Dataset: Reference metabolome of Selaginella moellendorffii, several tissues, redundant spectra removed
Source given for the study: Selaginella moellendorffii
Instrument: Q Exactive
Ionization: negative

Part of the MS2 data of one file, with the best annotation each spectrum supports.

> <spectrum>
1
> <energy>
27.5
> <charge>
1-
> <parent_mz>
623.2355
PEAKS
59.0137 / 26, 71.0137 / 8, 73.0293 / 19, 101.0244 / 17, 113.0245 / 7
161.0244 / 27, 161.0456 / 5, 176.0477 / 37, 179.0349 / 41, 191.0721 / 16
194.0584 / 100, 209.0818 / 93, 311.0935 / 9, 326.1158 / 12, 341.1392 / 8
Ion formula C30H39O14-; adduct and structure open.
Peaks: 341.1392 C20H21O5-; 326.1158 C19H18O5-•; 311.0935 C18H15O5-; 209.0818 C11H13O4-; 194.0584 C10H10O4-•; 191.0721 C11H11O3-; 179.0349 C9H7O4-; 176.0477 C10H8O3-•; 161.0456 C6H9O5-; 161.0244 C9H5O3-; 113.0245 C5H5O3-; 101.0244 C4H5O3-; 73.0293 C3H5O2-; 71.0137 C3H3O2-; 59.0137 C2H3O2-

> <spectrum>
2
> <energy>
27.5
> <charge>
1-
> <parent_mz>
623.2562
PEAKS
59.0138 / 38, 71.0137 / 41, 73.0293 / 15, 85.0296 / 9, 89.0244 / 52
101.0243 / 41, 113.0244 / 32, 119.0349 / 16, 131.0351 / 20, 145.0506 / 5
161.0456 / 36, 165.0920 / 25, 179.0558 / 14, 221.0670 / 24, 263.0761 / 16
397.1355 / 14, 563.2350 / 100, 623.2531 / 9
Ion formula C27H43O16-; adduct and structure open.
Peaks: 623.2531 C27H43O16- (precursor); 563.2350 C25H39O14-; 397.1355 C15H25O12-; 221.0670 C8H13O7-; 179.0558 C6H11O6-; 165.0920 C10H13O2-; 161.0456 C6H9O5-; 145.0506 C6H9O4-; 131.0351 C5H7O4-; 119.0349 C4H7O4-; 113.0244 C5H5O3-; 101.0243 C4H5O3-; 89.0244 C3H5O3-; 85.0296 C4H5O2-; 73.0293 C3H5O2-; 71.0137 C3H3O2-; 59.0138 C2H3O2-

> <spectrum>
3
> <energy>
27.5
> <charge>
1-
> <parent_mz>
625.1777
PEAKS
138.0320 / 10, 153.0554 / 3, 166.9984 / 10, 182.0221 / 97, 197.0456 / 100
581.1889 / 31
Ion C28H33O16-, likely [M-H]- of C28H34O16; structure open.
Peaks: 581.1889 C27H33O14-; 197.0456 C9H9O5-; 182.0221 C8H6O5-•

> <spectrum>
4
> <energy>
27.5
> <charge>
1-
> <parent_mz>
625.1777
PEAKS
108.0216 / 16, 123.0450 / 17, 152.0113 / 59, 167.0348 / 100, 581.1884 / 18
Ion C28H33O16-, likely [M-H]- of C28H34O16; structure open.
Peaks: 581.1884 C27H33O14-; 167.0348 C8H7O4-; 152.0113 C7H4O4-•; 123.0450 C7H7O2-; 108.0216 C6H4O2-•
Possible structures for C28H34O16 [M-H]- (probability): Berchemolide, COc1cc(C(=O)O)ccc1OC1OC(COC(=O)c2ccc(OC3OC(CO)C(O)C(O)C3O)c(C)c2)C(O)C(O)C1O: 6%; COc1ccc(C(=O)OCC2(O)COC(OC3C(Oc4ccc(C(=O)O)cc4OC)OC(CO)C(O)C3O)C2O)cc1OC (in silico): 5%; something else: 89%

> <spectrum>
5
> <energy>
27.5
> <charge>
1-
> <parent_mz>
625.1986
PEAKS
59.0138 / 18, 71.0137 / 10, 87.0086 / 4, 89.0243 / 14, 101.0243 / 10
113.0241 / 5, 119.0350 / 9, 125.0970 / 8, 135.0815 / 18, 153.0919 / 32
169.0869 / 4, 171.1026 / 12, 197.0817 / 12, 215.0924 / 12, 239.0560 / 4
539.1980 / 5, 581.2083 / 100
The ion is best explained as C25H37O18-.
Peaks: 581.2083 C24H37O16-; 539.1980 C22H35O15-; 215.0924 C10H15O5-; 197.0817 C10H13O4-; 171.1026 C9H15O3-; 153.0919 C9H13O2-; 135.0815 C9H11O-; 125.0970 C8H13O-; 119.0350 C4H7O4-; 113.0241 C5H5O3-; 101.0243 C4H5O3-; 89.0243 C3H5O3-; 87.0086 C3H3O3-; 71.0137 C3H3O2-; 59.0138 C2H3O2-

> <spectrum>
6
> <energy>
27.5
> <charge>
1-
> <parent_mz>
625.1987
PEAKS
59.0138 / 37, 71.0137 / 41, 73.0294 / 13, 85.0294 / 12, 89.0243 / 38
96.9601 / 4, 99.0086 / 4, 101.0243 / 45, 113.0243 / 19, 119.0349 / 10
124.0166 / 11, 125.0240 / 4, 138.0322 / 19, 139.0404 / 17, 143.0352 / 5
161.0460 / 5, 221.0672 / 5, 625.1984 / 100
Ion formula C25H37O18-; adduct and structure open.
Peaks: 625.1984 C25H37O18- (precursor); 221.0672 C8H13O7-; 161.0460 C6H9O5-; 143.0352 C6H7O4-; 139.0404 C7H7O3-; 138.0322 C7H6O3-•; 125.0240 C6H5O3-; 124.0166 C6H4O3-•; 119.0349 C4H7O4-; 113.0243 C5H5O3-; 101.0243 C4H5O3-; 99.0086 C4H3O3-; 89.0243 C3H5O3-; 85.0294 C4H5O2-; 73.0294 C3H5O2-; 71.0137 C3H3O2-; 59.0138 C2H3O2-

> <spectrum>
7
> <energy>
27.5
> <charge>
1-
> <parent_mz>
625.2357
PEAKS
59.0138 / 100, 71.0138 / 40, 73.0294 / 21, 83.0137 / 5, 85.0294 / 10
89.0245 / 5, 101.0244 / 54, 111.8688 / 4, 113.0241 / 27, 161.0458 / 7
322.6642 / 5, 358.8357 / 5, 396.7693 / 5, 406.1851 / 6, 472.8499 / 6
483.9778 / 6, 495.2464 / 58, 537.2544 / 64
Tentative composition C26H41O17-.
Peaks: 537.2544 C24H41O13-; 495.2464 C22H39O12-; 161.0458 C6H9O5-; 113.0241 C5H5O3-; 101.0244 C4H5O3-; 89.0245 C3H5O3-; 85.0294 C4H5O2-; 83.0137 C4H3O2-; 73.0294 C3H5O2-; 71.0138 C3H3O2-; 59.0138 C2H3O2-

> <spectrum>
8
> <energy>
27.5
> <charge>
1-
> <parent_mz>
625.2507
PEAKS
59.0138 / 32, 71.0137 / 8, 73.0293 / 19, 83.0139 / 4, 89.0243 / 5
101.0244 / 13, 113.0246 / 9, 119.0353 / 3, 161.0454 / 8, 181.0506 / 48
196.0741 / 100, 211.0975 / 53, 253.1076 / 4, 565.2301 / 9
Ion formula C30H41O14-; adduct and structure open.
Peaks: 565.2301 C28H37O12-; 211.0975 C11H15O4-; 196.0741 C10H12O4-•; 181.0506 C9H9O4-; 161.0454 C6H9O5-; 113.0246 C5H5O3-; 101.0244 C4H5O3-; 89.0243 C3H5O3-; 73.0293 C3H5O2-; 71.0137 C3H3O2-; 59.0138 C2H3O2-
